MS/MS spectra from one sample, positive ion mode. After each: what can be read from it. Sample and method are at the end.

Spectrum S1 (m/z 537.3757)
84.0810 100 C5H10N+
70.0655 16 C4H8N+
183.1493 14 C10H19N2O+
129.1023 12 C6H13N2O+
169.1338 11 C9H17N2O+
86.0966 11 C5H12N+
136.0759 9 C8H10NO+
197.1287 7 C10H17N2O2+
147.0764 7 C5H11N2O3+
323.2444 7 C17H31N4O2+
What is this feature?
Likely formula C27H48N6O5 ([M+H]+, ion C27H49N6O5+). Likely class: Carboxylic acids and derivatives. It comes off at 2.6 min.

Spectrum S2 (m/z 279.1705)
120.0808 100 C8H10N+
86.0965 27 C5H12N+
70.0655 15 C4H8N+
279.1707 5 C15H23N2O3+ (precursor)
121.0842 5
132.1020 3 C6H14NO2+
166.0864 3
Identity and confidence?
H-Phe-Leu-OH, C15H22N2O3, [M+H]+, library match (level 2). SMILES c1ccc(CC(N)C(=O)NC(CC(C)C)C(=O)O)cc1 Ambiguous: Phenylalanylisoleucine (CCC(C)C(NC(=O)C(N)Cc1ccccc1)C(=O)O) fits too. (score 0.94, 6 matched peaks). It comes off at 2.7 min.

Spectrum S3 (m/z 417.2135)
155.0816 100 C7H11N2O2+
127.0866 78 C6H11N2O+
120.0808 36 C8H10N+
70.0655 34 C4H8N+
116.0707 23 C5H10NO2+
302.1501 22 C16H20N3O3+
274.1550 9 C15H20N3O2+
263.1392 7 C14H19N2O3+
156.0852 4
86.0965 3
What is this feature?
Likely formula C21H28N4O5 ([M+H]+, ion C21H29N4O5+). It comes off at 2.7 min.
Ranked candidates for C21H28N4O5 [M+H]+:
  NCC(=O)N1CCCC1C(=O)NC(Cc1ccccc1)C(=O)N1CCCC1C(=O)O (in silico): 0.21
  something else: 0.79

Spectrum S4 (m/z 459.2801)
89.0598 100 C4H9O2+ (*CCOCCO)
133.0860 53 C6H13O3+ (*CCOCCOCCO)
177.1122 11 C8H17O4+ (*CCOCCOCCOCCO)
87.0442 6 C4H7O2+
107.0703 3
70.0655 3
131.0703 2
86.0964 2
What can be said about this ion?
decaethylene glycol, OCCOCCOCCOCCOCCOCCOCCOCCOCCOCCO; C20H42O11, [M+H]+. No standard was run. It comes off at 2.8 min.
Ranked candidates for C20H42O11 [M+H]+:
  decaethylene glycol, OCCOCCOCCOCCOCCOCCOCCOCCOCCOCCO: 0.91
  something else: 0.09

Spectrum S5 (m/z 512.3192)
86.0966 100 C5H12N+
512.3193 60 C23H42N7O6+ (precursor)
175.1191 40 C6H15N4O2+
158.0925 20 C6H12N3O2+
70.0655 17 C4H8N+
156.1133 15 C7H14N3O+
197.1285 11 C10H17N2O2+
116.0706 10 C5H10NO2+
271.1766 9 C12H23N4O3+
115.0867 8 C5H11N2O+
Identity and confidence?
Ion formula C23H42N7O6+; adduct and structure open. Likely class: Polypeptides. It comes off at 2.8 min.

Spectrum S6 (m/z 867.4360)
110.0713 100 C5H8N3+
129.1023 57 C6H13N2O+
70.0655 44 C4H8N+
84.0809 31 C5H10N+
263.1390 25 C14H19N2O3+
235.1195 16 C11H15N4O2+
176.1182 13 C10H14N3+
364.1761 12
450.2343 11
86.0965 10 C5H12N+
Annotation?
Likely formula C41H58N10O11 ([M+H]+, ion C41H59N10O11+). It comes off at 2.8 min.

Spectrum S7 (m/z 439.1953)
439.1955 100 C21H28N4NaO5+ (precursor)
342.1428 42 C16H21N3NaO4+
195.0742 20 C7H12N2NaO3+
244.1296 18 C10H18N3O4+
70.0654 17 C4H8N+
296.1376 9 C15H19N3NaO2+
147.0766 5 C5H11N2O3+
343.1460 5
188.0684 4 C9H11NNaO2+
324.1313 4 C16H19N3NaO3+
Which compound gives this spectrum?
Likely formula C21H28N4O5 ([M+Na]+, ion C21H28N4NaO5+). It comes off at 2.8 min.
Ranked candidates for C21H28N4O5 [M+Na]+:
  NCC(=O)N1CCCC1C(=O)NC(Cc1ccccc1)C(=O)N1CCCC1C(=O)O (in silico): 0.16
  something else: 0.84

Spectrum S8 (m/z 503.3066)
89.0598 100 C4H9O2+ (*CCOCCO)
133.0860 56 C6H13O3+ (*CCOCCOCCO)
177.1123 14 C8H17O4+ (*CCOCCOCCOCCO)
87.0442 11 C4H7O2+
70.0655 3
107.0707 3 C4H11O3+ (*OCCOCCO)
131.0705 3 C6H11O3+
86.0967 2
90.0630 2
Identity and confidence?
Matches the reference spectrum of undecaethylene glycol. Formula C22H46O12, ion [M+H]+, structure OCCOCCOCCOCCOCCOCCOCCOCCOCCOCCOCCO. It comes off at 2.9 min.

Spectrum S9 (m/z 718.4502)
84.0809 100 C5H10N+
70.0655 67 C4H8N+
233.1288 50 C13H17N2O2+
197.1649 35 C11H21N2O+
129.1023 35 C6H13N2O+
261.1234 30 C14H17N2O3+
378.2029 30
136.0758 29 C8H10NO+
341.2553 24 C17H33N4O3+
245.1135 24 C10H17N2O5+
Annotation?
Likely formula C36H59N7O8 ([M+H]+, ion C36H60N7O8+). It comes off at 2.9 min.

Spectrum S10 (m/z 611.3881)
86.0966 100 C5H12N+
72.0811 97 C4H10N+
175.1190 40 C6H15N4O2+
611.3885 39 C28H51N8O7+ (precursor)
70.0655 34 C4H8N+
156.1133 15 C7H14N3O+
116.0707 12 C5H10NO2+
271.1765 12 C12H23N4O3+
185.1654 12 C10H21N2O+
158.0927 11 C6H12N3O2+
Annotation?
Ion formula C28H51N8O7+; adduct and structure open. It comes off at 2.9 min.

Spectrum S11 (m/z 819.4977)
129.1023 100 C6H13N2O+
84.0809 98 C5H10N+
70.0655 82 C4H8N+
230.1501 73 C10H20N3O3+
233.1286 66 C13H17N2O2+
329.2184 40 C15H29N4O4+
442.3026 36
378.2026 36 C19H28N3O5+
136.0758 29 C8H10NO+
261.1234 29 C14H17N2O3+
Which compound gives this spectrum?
Likely formula C40H66N8O10 ([M+H]+, ion C40H67N8O10+). It comes off at 3.0 min.

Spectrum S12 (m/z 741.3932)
70.0655 100 C4H8N+
230.1138 49 C9H16N3O4+
155.0816 44 C7H11N2O2+
183.1493 33 C10H19N2O+
337.2240 17 C17H29N4O3+
120.0808 16 C8H10N+
217.1338 13 C13H17N2O+
127.0866 11 C6H11N2O+
252.1341 8 C12H18N3O3+
365.2187 8
What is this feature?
Likely formula C36H52N8O9 ([M+H]+, ion C36H53N8O9+). It comes off at 3.0 min.
Ranked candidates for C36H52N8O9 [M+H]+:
  CCC(C)C(NC(=O)C1CCCN1C(=O)CNC(=O)C1CCCN1C(=O)C(N)Cc1ccccc1)C(=O)N1CCCC1C(=O)NC(CC(N)=O)C(=O)O: 0.39
  something else: 0.61

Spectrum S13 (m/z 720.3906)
720.3901 100 C32H55N7NaO10+ (precursor)
508.2384 64
462.2326 60
333.1900 45
70.0654 44 C4H8N+
607.3064 44 C26H44N6NaO9+
490.2268 31
379.1955 31
361.1844 25
86.0966 12 C5H12N+
What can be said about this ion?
Likely formula C32H55N7O10 ([M+Na]+, ion C32H55N7NaO10+). It comes off at 3.0 min.

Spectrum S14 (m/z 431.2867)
86.0966 100 C5H12N+
185.1650 96 C10H21N2O+
72.0811 73 C4H10N+
219.1342 69 C9H19N2O4+
213.1600 49 C11H21N2O2+
201.1235 27 C9H17N2O3+
173.1285 26 C8H17N2O2+
132.1020 26 C6H14NO2+
60.0449 18 C2H6NO+
70.0655 16 C4H8N+
What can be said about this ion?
Likely formula C20H38N4O6 ([M+H]+, ion C20H39N4O6+). Likely class: Polypeptides. It comes off at 3.1 min.

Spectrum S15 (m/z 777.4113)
390.2108 100
519.2538 96
777.4108 88 C34H58N8NaO11+ (precursor)
565.2601 72
436.2167 64
664.3276 43 C28H47N7NaO10+
418.2055 26
547.2459 25
70.0655 21 C4H8N+
308.1584 19 C13H23N3NaO4+
What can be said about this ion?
Likely formula C34H58N8O11 ([M+Na]+, ion C34H58N8NaO11+). It comes off at 3.2 min.

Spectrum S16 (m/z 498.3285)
155.0816 100 C7H11N2O2+
127.0866 55 C6H11N2O+
86.0966 40 C5H12N+
268.1657 39 C13H22N3O3+
70.0655 29 C4H8N+
339.2392 23 C17H31N4O3+
240.1711 22 C12H22N3O2+
367.2342 15 C18H31N4O4+
72.0811 14 C4H10N+
231.1713 9 C11H23N2O3+
What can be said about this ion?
Likely formula C24H43N5O6 ([M+H]+, ion C24H44N5O6+). It comes off at 3.2 min.

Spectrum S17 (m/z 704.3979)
70.0655 100 C4H8N+
226.1188 97 C10H16N3O3+
115.0866 38 C5H11N2O+
520.2767 32 C25H38N5O7+
198.1238 19 C9H16N3O2+
389.1820 14
86.0965 11 C5H12N+
136.0757 8 C8H10NO+
132.1019 6 C6H14NO2+
157.1337 6 C8H17N2O+
What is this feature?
Likely formula C34H53N7O9 ([M+H]+, ion C34H54N7O9+). It comes off at 3.2 min.

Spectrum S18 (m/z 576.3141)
576.3143 100 C27H42N7O7+ (precursor)
136.0758 70 C8H10NO+
240.1345 49 C11H18N3O3+
358.1758 43 C19H24N3O4+
357.1927 36 C19H25N4O3+
282.1562 30 C12H20N5O3+
463.2307 24 C21H31N6O6+
400.1981 21 C20H26N5O4+
86.0966 21 C5H12N+
300.1669 20 C12H22N5O4+
What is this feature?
Likely formula C27H41N7O7 ([M+H]+, ion C27H42N7O7+). It comes off at 3.2 min.

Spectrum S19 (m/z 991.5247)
70.0655 100 C4H8N+
227.1029 62 C10H15N2O4+
120.0809 39 C8H10N+
141.1023 36 C7H13N2O+
169.0974 32 C8H13N2O2+
199.1077 27 C9H15N2O3+
217.1342 16 C13H17N2O+
326.1716 15
204.1346 15 C8H18N3O3+
129.1023 14 C6H13N2O+
Best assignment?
Ion formula C49H71N10O12+; adduct and structure open. It comes off at 3.3 min.

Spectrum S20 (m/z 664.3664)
326.2078 100 C16H28N3O4+
70.0655 74 C4H8N+
229.1551 49 C11H21N2O3+
86.0966 35 C5H12N+
327.2106 7
226.1189 6 C10H16N3O3+
126.0549 5 C6H8NO2+
311.1725 4 C14H23N4O4+
339.1660 4
200.1389 4 C9H18N3O2+
Which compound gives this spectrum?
Ion formula C31H50N7O9+; adduct and structure open. It comes off at 3.4 min.

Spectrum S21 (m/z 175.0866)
158.0603 100 C10H8NO+
130.0653 75 C9H8N+
132.0446 45 C8H6NO+
175.0868 42 C10H11N2O+ (precursor)
157.0762 28 C10H9N2+
94.0653 5 C6H8N+
148.0762 5 C9H10NO+
151.9378 4
159.0639 3
131.0690 3
Identity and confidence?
Ion formula C10H11N2O+; adduct and structure open. It comes off at 3.5 min.

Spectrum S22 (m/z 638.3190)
70.0655 100 C4H8N+
227.1028 47 C10H15N2O4+
120.0809 37 C8H10N+
217.1339 26 C13H17N2O+
199.1081 24 C9H15N2O3+
245.1291 22 C14H17N2O2+
374.1717 19 C19H24N3O5+
72.0811 12 C4H10N+
166.0865 12 C9H12NO2+
102.0552 11 C4H8NO2+
What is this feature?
Likely formula C33H43N5O8 ([M+H]+, ion C33H44N5O8+). It comes off at 3.6 min.
Ranked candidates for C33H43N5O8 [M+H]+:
  CC(C)C(NC(=O)C(CCC(=O)O)NC(=O)C1CCCN1C(=O)C(N)Cc1ccccc1)C(=O)NC(Cc1ccccc1)C(=O)O (in silico): 0.19
  something else: 0.81

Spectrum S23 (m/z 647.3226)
183.1494 100 C10H19N2O+
70.0655 91 C4H8N+
211.1443 74 C11H19N2O2+
415.2346 49
205.0989 30
157.0974 20 C7H13N2O2+
188.0708 15 C11H10NO2+
233.0959 13
318.1816 13 C17H24N3O3+
86.0966 10 C5H12N+
What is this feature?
Likely formula C31H46N6O7S ([M+H]+, ion C31H47N6O7S+). It comes off at 3.6 min.

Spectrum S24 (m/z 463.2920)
86.0966 100 C5H12N+
120.0809 63 C8H10N+
191.1181 61 C11H15N2O+
219.1131 55 C12H15N2O2+
245.1862 36 C12H25N2O3+
332.1972 8 C18H26N3O3+
233.1652 4
132.1019 4
287.1758 3
192.1214 3
Which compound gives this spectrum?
Likely formula C24H38N4O5 ([M+H]+, ion C24H39N4O5+). Likely class: Polypeptides. It comes off at 3.6 min.
Ranked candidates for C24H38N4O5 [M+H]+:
  CC(C)CC(NC(=O)C(CC(C)C)NC(=O)C(Cc1ccccc1)NC(=O)C(C)N)C(=O)O (in silico): 0.14
  CCC(C)C(NC(=O)C(CC(C)C)NC(=O)C(Cc1ccccc1)NC(=O)C(C)N)C(=O)O (in silico): 0.04
  something else: 0.82

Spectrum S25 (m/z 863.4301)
70.0655 100 C4H8N+
227.1030 87 C10H15N2O4+
120.0809 46 C8H10N+
141.1024 38 C7H13N2O+
169.0974 37 C8H13N2O2+
199.1080 33 C9H15N2O3+
326.1711 24 C15H24N3O5+
217.1340 16 C13H17N2O+
245.1288 10 C14H17N2O2+
223.1078 9 C11H15N2O3+
Best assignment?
Likely formula C43H58N8O11 ([M+H]+, ion C43H59N8O11+). Likely class: Polypeptides. It comes off at 3.6 min.

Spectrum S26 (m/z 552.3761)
229.1550 100 C11H21N2O3+
70.0655 92 C4H8N+
211.1443 48 C11H19N2O2+
86.0966 41 C5H12N+
183.1494 40 C10H19N2O+
324.2285 9 C17H30N3O3+
552.3759 6 C28H50N5O6+ (precursor)
230.1583 6
342.2391 5 C17H32N3O4+
126.0550 4
Annotation?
Likely formula C28H49N5O6 ([M+H]+, ion C28H50N5O6+). It comes off at 3.7 min.
Ranked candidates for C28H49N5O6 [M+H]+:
  CC(C)CC(N)C(=O)N1CCCC1C(=O)NC(CC(C)C)C(=O)N1CCCC1C(=O)NC(CC(C)C)C(=O)O: 0.22
  CCC(C)C(N)C(=O)N1CCCC1C(=O)NC(C(=O)N1CCCC1C(=O)NC(C(=O)O)C(C)CC)C(C)CC (in silico): 0.14
  something else: 0.64

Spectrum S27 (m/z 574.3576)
574.3585 100 C28H49N5NaO6+ (precursor)
461.2742 63 C22H38N4NaO5+
70.0655 58 C4H8N+
364.2218 26 C17H31N3NaO4+
72.0812 16 C4H10N+
251.1367 14 C11H20N2NaO3+
318.2155 14 C16H29N3NaO2+
169.1341 12 C9H17N2O+
197.1288 8 C10H17N2O2+
116.0707 7 C5H10NO2+
What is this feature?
Likely formula C28H49N5O6 ([M+Na]+, ion C28H49N5NaO6+). This ion alone may not settle the call. It comes off at 3.7 min.

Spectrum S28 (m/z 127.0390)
109.0286 100 C6H5O2+
69.0339 68 C4H5O+
81.0338 44 C5H5O+
84.9599 36
127.0391 25 C6H7O3+ (precursor)
99.0442 15 C5H7O2+
53.0392 14 C4H5+
55.0184 10 C3H3O+
102.9704 8
71.0495 8 C4H7O+
What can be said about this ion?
Ion formula C6H7O3+; adduct and structure open. It comes off at 3.7 min.

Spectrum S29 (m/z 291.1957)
291.1956 100 C18H27O3+ (precursor)
273.1848 39 C18H25O2+
149.0962 29 C10H13O+
81.0701 29 C6H9+
109.0648 25 C7H9O+
119.0856 20 C9H11+
145.1015 17 C11H13+
131.0855 16 C10H11+
135.0805 15 C9H11O+
105.0702 14 C8H9+
Annotation?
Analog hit: FA 18:3;O2 | [M+H-H2O]+ | delta -2.0157 | -H2. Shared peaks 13, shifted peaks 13. Ion formula C18H27O3+. The formula is firmer than the structure. It comes off at 3.7 min.

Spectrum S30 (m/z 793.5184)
211.1442 100 C11H19N2O2+
183.1493 88 C10H19N2O+
70.0655 72 C4H8N+
86.0965 48 C5H12N+
147.0765 32 C5H11N2O3+
260.1606 28 C11H22N3O4+
324.2280 21 C17H30N3O3+
470.2974 18 C22H40N5O6+
306.2180 7 C17H28N3O2+
130.0498 7 C5H8NO3+
Identity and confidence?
Likely formula C39H68N8O9 ([M+H]+, ion C39H69N8O9+). It comes off at 3.9 min.

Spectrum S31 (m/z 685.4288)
70.0655 100 C4H8N+
183.1493 97 C10H19N2O+
211.1442 74 C11H19N2O2+
86.0965 40 C5H12N+
217.1338 39 C13H17N2O+
245.1286 39 C14H17N2O2+
441.3074 20 C22H41N4O5+
231.1705 19 C11H23N2O3+
324.2285 16 C17H30N3O3+
342.1816 10 C19H24N3O3+
Best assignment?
Likely formula C36H56N6O7 ([M+H]+, ion C36H57N6O7+). It comes off at 3.9 min.
Ranked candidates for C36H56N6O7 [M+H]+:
  CCC(C)C(NC(=O)C(NC(=O)C1CCCN1C(=O)C(Cc1ccccc1)NC(=O)C1CCCN1)C(C)CC)C(=O)NC(C(=O)O)C(C)C: 0.30
  something else: 0.70

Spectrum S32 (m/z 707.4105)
70.0655 100 C4H8N+
86.0966 59 C5H12N+
707.4108 58 C36H56N6NaO7+ (precursor)
495.2589 51 C25H36N4NaO5+
72.0811 45 C4H10N+
382.1742 40 C19H25N3NaO4+
608.3455 38 C33H46N5O6+
110.0712 36 C5H8N3+
449.2526 30
365.1059 29
What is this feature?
Likely formula C36H56N6O7 ([M+Na]+, ion C36H56N6NaO7+). Likely class: Polypeptides. This ion alone may not settle the call. It comes off at 3.9 min.

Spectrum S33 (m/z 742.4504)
183.1493 100 C10H19N2O+
70.0655 97 C4H8N+
211.1442 73 C11H19N2O2+
155.0816 50 C7H11N2O2+
86.0965 43 C5H12N+
127.0866 42 C6H11N2O+
120.0809 19 C8H10N+
441.3075 19 C22H41N4O5+
231.1705 18 C11H23N2O3+
217.1337 16 C13H17N2O+
Which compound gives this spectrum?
Likely formula C38H59N7O8 ([M+H]+, ion C38H60N7O8+). It comes off at 3.9 min.
Ranked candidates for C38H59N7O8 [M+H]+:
  CCC(C)C(NC(=O)C(NC(=O)C1CCCN1C(=O)C(Cc1ccccc1)NC(=O)C1CCCN1C(=O)CN)C(C)CC)C(=O)NC(C(=O)O)C(C)C: 0.48
  CCC(C)C(NC(=O)C1CCCN1C(=O)C(Cc1ccccc1)NC(=O)C1CCCN1C(=O)CN)C(=O)NC(CC(C)C)C(=O)NC(C(=O)O)C(C)C: 0.12
  something else: 0.40

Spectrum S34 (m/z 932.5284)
70.0655 100 C4H8N+
86.0966 99 C5H12N+
104.0529 58 C4H10NS+
183.1493 56 C10H19N2O+
120.0809 32 C8H10N+
339.2030 29 C16H27N4O4+
101.0710 25 C4H9N2O+
211.1443 23
201.1056 22
342.1848 22
What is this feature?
Ion formula C45H74N9O10S+; adduct and structure open. Likely class: Polypeptides. It comes off at 4.2 min.

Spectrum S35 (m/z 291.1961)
291.1960 100 C18H27O3+ (precursor)
273.1850 82 C18H25O2+
119.0856 21 C9H11+
135.0806 19 C9H11O+
93.0699 18 C7H9+
161.0965 17 C11H13O+
133.1014 16 C10H13+
131.0857 15 C10H11+
67.0546 15 C5H7+
95.0856 15 C7H11+
What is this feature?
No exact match. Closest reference: Prostaglandin A1, CCCCCC(O)C=CC1C=CC(=O)C1CCCCCCC(=O)O ([M+H-H2O]+ 319.2268), shifted by -28.0313 (-C2H4). 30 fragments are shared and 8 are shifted. Ion formula C18H27O3+. The formula is firmer than the structure. It comes off at 4.2 min.

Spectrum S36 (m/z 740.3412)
159.0919 100 C10H11N2+
136.0759 89 C8H10NO+
70.0655 35 C4H8N+
72.0811 25 C4H10N+
187.0870 22 C11H11N2O+
86.0967 21 C5H12N+
235.1440 14 C13H19N2O2+
299.1391 14 C17H19N2O3+
315.1466 13
120.0809 11 C8H10N+
Identity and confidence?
Likely formula C39H45N7O8 ([M+H]+, ion C39H46N7O8+). Likely class: Carboxylic acids and derivatives. It comes off at 4.3 min.
Ranked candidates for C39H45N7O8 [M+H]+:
  CC1NC(=O)C(Cc2c[nH]c3ccccc23)NC(=O)C(Cc2ccc(O)cc2)NC(=O)C(Cc2ccc(O)cc2)NC(=O)C(C(C)C)NC(=O)CNC1=O (in silico): 0.09
  CC1NC(=O)CNC(=O)C(C(C)C)NC(=O)C(Cc2ccc(O)cc2)NC(=O)C(Cc2ccc(O)cc2)NC(=O)C(Cc2c[nH]c3ccccc23)NC1=O (in silico): 0.04
  something else: 0.87

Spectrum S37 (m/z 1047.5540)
70.0655 100 C4H8N+
183.1493 61 C10H19N2O+
86.0965 39 C5H12N+
339.2029 25
211.1442 24
120.0808 23 C8H10N+
101.0710 19 C4H9N2O+
219.0800 12
247.0749 11
200.1029 10
Identity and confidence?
Ion formula C49H79N10O13S+; adduct and structure open. It comes off at 4.3 min.

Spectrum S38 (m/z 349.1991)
349.1989 100 C18H30NaO5+ (precursor)
261.1463 14 C14H22NaO3+
225.1098 11 C10H18NaO4+
111.0416 3 C4H8NaO2+
117.0684 2
144.0062 2 C5H4O5+•
54.9732 1
Identity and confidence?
Likely formula C18H30O5 ([M+Na]+, ion C18H30NaO5+). It comes off at 4.5 min.
Ranked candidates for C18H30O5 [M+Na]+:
  CCC(O)C1CC(C=CC=CCCCCCCCC(=O)O)OO1: 0.09
  something else: 0.91

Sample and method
Mass spectrometer: Q Exactive
This injection: run type: medium control
Dataset: Cheese culture extracts 20190516
Tags: cheese, bacteria, siderophore
